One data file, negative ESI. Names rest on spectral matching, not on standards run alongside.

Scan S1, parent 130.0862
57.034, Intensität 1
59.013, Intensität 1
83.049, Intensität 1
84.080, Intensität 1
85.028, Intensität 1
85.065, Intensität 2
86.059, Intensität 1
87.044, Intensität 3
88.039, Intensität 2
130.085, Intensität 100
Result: Composition C6H12NO2-; not identified further.
Peaks:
m/z 57.034 C3H5O- (loss of C3H7NO)
m/z 59.013 C2H3O2- (loss of C4H9N)
m/z 83.049 C5H7O- (loss of CH5NO)
m/z 84.080 C5H10N- (loss of CH2O2)
m/z 85.028 C4H5O2- (loss of C2H7N)
m/z 85.065 C5H9O- (loss of CH3NO)
m/z 86.059 C4H8NO- (loss of C2H4O)
m/z 87.044 C4H7O2- (loss of C2H5N)
m/z 88.039 C3H6NO2- (loss of C3H6)
m/z 130.085 C6H12NO2- (precursor)

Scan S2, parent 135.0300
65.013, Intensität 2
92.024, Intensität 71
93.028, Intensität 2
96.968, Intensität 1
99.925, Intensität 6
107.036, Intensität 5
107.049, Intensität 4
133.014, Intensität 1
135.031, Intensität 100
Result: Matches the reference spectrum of Hypoxanthine. Formula C5H4N4O, ion [M-H]-, structure c12ncnc(O)c1nc[nH]2. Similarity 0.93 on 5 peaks.
Peaks:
m/z 65.013 C3HN2- (loss of C2H2N2O)
m/z 92.024 C4H2N3- (loss of HNCO)
m/z 107.036 C4H3N4- (loss of CO)
m/z 135.031 C5H3N4O- (precursor)

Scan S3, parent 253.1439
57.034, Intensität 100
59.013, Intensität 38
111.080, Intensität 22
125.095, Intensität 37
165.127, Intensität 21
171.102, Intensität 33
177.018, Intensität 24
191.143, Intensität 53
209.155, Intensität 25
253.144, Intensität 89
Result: Composition C14H21O4-; not identified further.
Peaks:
m/z 57.034 C3H5O- (loss of C11H16O3)
m/z 59.013 C2H3O2- (loss of C12H18O2)
m/z 111.080 C7H11O- (loss of C7H10O3)
m/z 125.095 C8H13O- (loss of C6H8O3)
m/z 165.127 C11H17O- (loss of C3H4O3)
m/z 191.143 C13H19O- (loss of CH2O3)
m/z 253.144 C14H21O4- (precursor)

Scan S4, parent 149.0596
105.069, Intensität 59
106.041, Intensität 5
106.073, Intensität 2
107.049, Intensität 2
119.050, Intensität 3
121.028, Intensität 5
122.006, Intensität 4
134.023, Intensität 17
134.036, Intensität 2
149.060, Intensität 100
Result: Composition C9H9O2-; not identified further.
Peaks:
m/z 105.069 C8H9- (loss of CO2)
m/z 119.050 C8H7O- (loss of CH2O)
m/z 121.028 C7H5O2- (loss of C2H4)
m/z 149.060 C9H9O2- (precursor)

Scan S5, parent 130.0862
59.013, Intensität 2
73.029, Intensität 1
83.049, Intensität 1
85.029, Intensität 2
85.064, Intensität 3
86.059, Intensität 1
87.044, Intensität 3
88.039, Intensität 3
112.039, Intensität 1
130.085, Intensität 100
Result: Composition C6H12NO2-; not identified further.
Peaks:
m/z 59.013 C2H3O2- (loss of C4H9N)
m/z 73.029 C3H5O2- (loss of C3H7N)
m/z 83.049 C5H7O- (loss of CH5NO)
m/z 85.029 C4H5O2- (loss of C2H7N)
m/z 85.064 C5H9O- (loss of CH3NO)
m/z 86.059 C4H8NO- (loss of C2H4O)
m/z 87.044 C4H7O2- (loss of C2H5N)
m/z 88.039 C3H6NO2- (loss of C3H6)
m/z 130.085 C6H12NO2- (precursor)

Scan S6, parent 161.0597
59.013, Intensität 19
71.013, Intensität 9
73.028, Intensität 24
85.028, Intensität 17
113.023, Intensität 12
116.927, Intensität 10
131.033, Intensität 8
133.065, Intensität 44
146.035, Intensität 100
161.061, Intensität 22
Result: Likely formula C10H10O2 ([M-H]-, ion C10H9O2-).
Peaks:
m/z 59.013 C2H3O2- (loss of C8H6)
m/z 71.013 C3H3O2- (loss of C7H6)
m/z 73.028 C3H5O2- (loss of C7H4)
m/z 85.028 C4H5O2- (loss of C6H4)
m/z 133.065 C9H9O- (loss of CO)
m/z 146.035 C9H6O2-•
m/z 161.061 C10H9O2- (precursor)

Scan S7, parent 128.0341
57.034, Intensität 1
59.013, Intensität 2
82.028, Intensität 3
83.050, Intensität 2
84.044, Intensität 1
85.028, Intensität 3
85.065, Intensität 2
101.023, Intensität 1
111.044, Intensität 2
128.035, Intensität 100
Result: Composition C5H6NO3-; not identified further.
Peaks:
m/z 57.034 C3H5O- (loss of C2HNO2)
m/z 59.013 C2H3O2- (loss of C3H3NO)
m/z 82.028 C4H4NO- (loss of CH2O2)
m/z 84.044 C4H6NO- (loss of CO2)
m/z 85.028 C4H5O2- (loss of HNCO)
m/z 101.023 C4H5O3- (loss of HCN)
m/z 128.035 C5H6NO3- (precursor)

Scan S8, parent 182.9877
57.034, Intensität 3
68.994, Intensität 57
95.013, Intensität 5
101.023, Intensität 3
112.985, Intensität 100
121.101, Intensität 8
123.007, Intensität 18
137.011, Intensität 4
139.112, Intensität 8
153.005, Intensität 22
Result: Composition C3HF6O2-; not identified further.
Peaks:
m/z 68.994 CF3- (loss of C2HF3O2)
m/z 112.985 C2F3O2- (loss of CHF3)

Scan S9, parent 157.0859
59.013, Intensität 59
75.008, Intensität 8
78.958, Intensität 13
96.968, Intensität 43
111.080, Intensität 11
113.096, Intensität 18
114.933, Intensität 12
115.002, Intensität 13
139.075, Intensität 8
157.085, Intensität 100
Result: Composition C8H13O3-; not identified further.
Peaks:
m/z 59.013 C2H3O2- (loss of C6H10O)
m/z 75.008 C2H3O3- (loss of C6H10)
m/z 111.080 C7H11O- (loss of CH2O2)
m/z 113.096 C7H13O- (loss of CO2)
m/z 139.075 C8H11O2- (loss of H2O)
m/z 157.085 C8H13O3- (precursor)

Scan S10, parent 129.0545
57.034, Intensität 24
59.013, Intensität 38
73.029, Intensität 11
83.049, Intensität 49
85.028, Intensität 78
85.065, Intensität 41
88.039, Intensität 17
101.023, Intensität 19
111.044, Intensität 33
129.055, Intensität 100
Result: Composition C6H9O3-; not identified further.
Peaks:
m/z 57.034 C3H5O- (loss of C3H4O2)
m/z 59.013 C2H3O2- (loss of C4H6O)
m/z 73.029 C3H5O2- (loss of C3H4O)
m/z 83.049 C5H7O- (loss of CH2O2)
m/z 85.028 C4H5O2- (loss of C2H4O)
m/z 85.065 C5H9O- (loss of CO2)
m/z 101.023 C4H5O3- (loss of C2H4)
m/z 111.044 C6H7O2- (loss of H2O)
m/z 129.055 C6H9O3- (precursor)

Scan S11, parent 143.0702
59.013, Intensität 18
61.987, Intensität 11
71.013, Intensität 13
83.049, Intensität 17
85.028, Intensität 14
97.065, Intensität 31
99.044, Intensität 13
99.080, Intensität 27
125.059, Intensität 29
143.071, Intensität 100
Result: Composition C7H11O3-; not identified further.
Peaks:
m/z 59.013 C2H3O2- (loss of C5H8O)
m/z 71.013 C3H3O2- (loss of C4H8O)
m/z 83.049 C5H7O- (loss of C2H4O2)
m/z 85.028 C4H5O2- (loss of C3H6O)
m/z 97.065 C6H9O- (loss of CH2O2)
m/z 99.044 C5H7O2- (loss of C2H4O)
m/z 99.080 C6H11O- (loss of CO2)
m/z 125.059 C7H9O2- (loss of H2O)
m/z 143.071 C7H11O3- (precursor)

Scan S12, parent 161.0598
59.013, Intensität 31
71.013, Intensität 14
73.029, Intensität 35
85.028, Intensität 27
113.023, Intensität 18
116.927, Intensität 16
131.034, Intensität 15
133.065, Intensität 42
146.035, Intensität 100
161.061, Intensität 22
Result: Likely formula C10H10O2 ([M-H]-, ion C10H9O2-).
Peaks:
m/z 59.013 C2H3O2- (loss of C8H6)
m/z 71.013 C3H3O2- (loss of C7H6)
m/z 73.029 C3H5O2- (loss of C7H4)
m/z 85.028 C4H5O2- (loss of C6H4)
m/z 133.065 C9H9O- (loss of CO)
m/z 146.035 C9H6O2-•
m/z 161.061 C10H9O2- (precursor)

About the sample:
Study organism: Rattus norvegicus
Acquired on: Thermo Q Exactive HF-X Orbitrap
Method: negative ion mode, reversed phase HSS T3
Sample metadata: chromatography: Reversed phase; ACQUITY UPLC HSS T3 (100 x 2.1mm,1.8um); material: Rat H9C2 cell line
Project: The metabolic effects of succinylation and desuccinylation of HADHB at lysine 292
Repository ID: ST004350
